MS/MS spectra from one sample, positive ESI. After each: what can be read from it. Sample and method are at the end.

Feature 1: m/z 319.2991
55.055,0.04 C4H7+|57.070,0.14 C4H9+|67.055,0.45 C5H7+
69.070,0.14 C5H9+|81.070,0.79 C6H9+|83.086,0.16 C6H11+
93.070,0.14 C7H9+|95.085,1.00 C7H11+|97.101,0.07 C7H13+
105.070,0.05 C8H9+|107.085,0.13 C8H11+|109.101,0.60 C8H13+
119.086,0.05 C9H11+|121.101,0.24 C9H13+|123.117,0.32 C9H15+
133.101,0.05 C10H13+|135.117,0.14 C10H15+|137.132,0.12 C10H17+
147.117,0.06 C11H15+|151.149,0.05 C11H19+|301.289,0.23 C22H37+ (H2O lost)
319.299,0.80 C22H39O+ (precursor)
-> The ion is C22H39O+. Likely class: Fatty Acyls. (p = 1.00). Elutes at 478 s.

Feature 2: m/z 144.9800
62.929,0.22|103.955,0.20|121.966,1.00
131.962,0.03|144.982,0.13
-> Unknown. Elutes at 470 s.

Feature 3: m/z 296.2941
55.055,0.22 C4H7+|57.070,0.45 C4H9+|69.070,0.70 C5H9+
71.086,0.35 C5H11+|81.070,0.46 C6H9+|83.086,0.71 C6H11+
93.070,0.20 C7H9+|95.086,0.56 C7H11+|97.101,0.69 C7H13+
100.076,0.21 C5H10NO+|107.086,0.22 C8H11+|109.101,0.39 C8H13+
111.080,0.21 C7H11O+|111.117,0.30 C8H15+|121.101,0.33 C9H13+
123.117,0.21 C9H15+|135.117,0.35 C10H15+|149.133,0.28 C11H17+
256.264,0.20|261.258,0.26 C19H33+ (H2O + NH3 lost)|279.268,0.33 C19H35O+ (NH3 lost)
296.294,1.00 C19H38NO+ (precursor)
-> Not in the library, but it fragments like FA 18:1 amide offset by +14.0157 = +CH2. That gives C19H37NO ([M+H]+). Likely change: one more CH2 (methylated form or homolog). Elutes at 485 s.

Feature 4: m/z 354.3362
55.055,0.28 C4H7+|57.070,0.52 C4H9+|67.055,0.29 C5H7+
69.070,0.82 C5H9+|71.086,0.44 C5H11+|81.070,0.65 C6H9+
83.086,0.88 C6H11+|85.101,0.22 C6H13+|95.086,0.72 C7H11+
97.101,1.00 C7H13+|107.085,0.15 C8H11+|109.101,0.38 C8H13+
111.117,0.46 C8H15+|121.101,0.23 C9H13+|123.117,0.23 C9H15+
125.132,0.15 C9H17+|135.117,0.18 C10H15+|147.117,0.14
161.133,0.13|301.289,0.13|319.300,0.29 C22H39O+ (H2O + NH3 lost)
354.337,0.16 C22H44NO2+ (precursor)
-> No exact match. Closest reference: FA 22:1 amide ([M+H]+ 338.3417), shifted by +15.9949 (+O). Likely C22H43NO2, observed as [M+H]+. Likely change: an extra oxygen (hydroxylated or oxidized form). Treat the relationship as a lead only. Elutes at 474 s.

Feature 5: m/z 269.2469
55.055,0.49 C4H7+|57.070,0.55 C4H9+|67.055,0.08 C5H7+
69.070,0.43 C5H9+|71.086,0.62 C5H11+|81.070,0.37 C6H9+
83.049,0.33 C5H7O+|83.086,0.31 C6H11+|85.101,0.15 C6H13+
88.075,0.09|93.070,0.23 C7H9+|95.085,0.45 C7H11+
97.065,0.10 C6H9O+|97.101,0.30 C7H13+|101.060,1.00 C5H9O2+
109.101,0.13 C8H13+|121.101,0.11 C9H13+|135.117,0.10 C10H15+
149.133,0.14|228.232,0.92|251.238,0.11 C17H31O+ (H2O lost)
269.247,0.40 C17H33O2+ (precursor)
-> The ion is C17H33O2+. (p = 1.00). Elutes at 487 s.

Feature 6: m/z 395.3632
55.055,0.04 C4H7+|57.070,0.03 C4H9+|60.045,0.05 C2H6NO+
67.055,0.05 C5H7+|69.070,0.08 C5H9+|81.070,0.10 C6H9+
83.086,0.12 C6H11+|95.086,0.12 C7H11+|97.101,0.09 C7H13+
109.101,0.09 C8H13+|111.117,0.04 C8H15+|121.101,0.06 C9H13+
123.117,0.05 C9H15+|133.101,0.03 C10H13+|135.117,0.04 C10H15+
142.159,0.07 C9H20N+|210.185,0.04 C13H24NO+|319.299,0.10 C22H39O+ (C2H8N2O lost)
335.341,0.03 C22H43N2+ (C2H4O2 lost)|336.326,0.12 C22H42NO+ (C2H5NO lost)|353.353,0.10 C22H45N2O+ (C2H2O lost)
395.363,1.00 C24H47N2O2+ (precursor)
-> Best ion formula, uncertain: C24H47N2O2+. (p = 0.78). Elutes at 476 s.

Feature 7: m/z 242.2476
57.070,0.12 C4H9+|69.070,0.17 C5H9+|70.065,0.07 C4H8N+
81.070,0.05 C6H9+|83.085,0.10 C6H11+|84.081,0.12 C5H10N+
114.956,0.05|184.889,0.05|200.119,0.06
201.202,0.05|202.108,0.08|242.248,1.00 C15H32NO+ (precursor)
-> The ion is C15H32NO+. (p = 0.97). Elutes at 491 s.
Candidates for C15H31NO [M+H]+, with the chance of each: octapinol, CCCC(CCC)CC1CCN(CCO)CC1 0.22 | CCCCCCCCCC1CC(O)CC(C)N1 0.15 | CCCCCC1CCC(CCC(O)CCC)N1 (in silico) 0.03 | something else 0.60

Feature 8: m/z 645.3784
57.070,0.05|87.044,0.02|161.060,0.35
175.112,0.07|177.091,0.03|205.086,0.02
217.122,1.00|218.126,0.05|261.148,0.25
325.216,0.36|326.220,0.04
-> Unknown. Elutes at 482 s.

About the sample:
Source: Mus musculus
MS platform: Q Exactive
Extract: methanol-water (4:1)
Method: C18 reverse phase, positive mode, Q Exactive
Treatment: control (no sleep deprivation)
Material: serum
Strain: C57BL/6N
Health: healthy
Title: ONR Primary - plasma
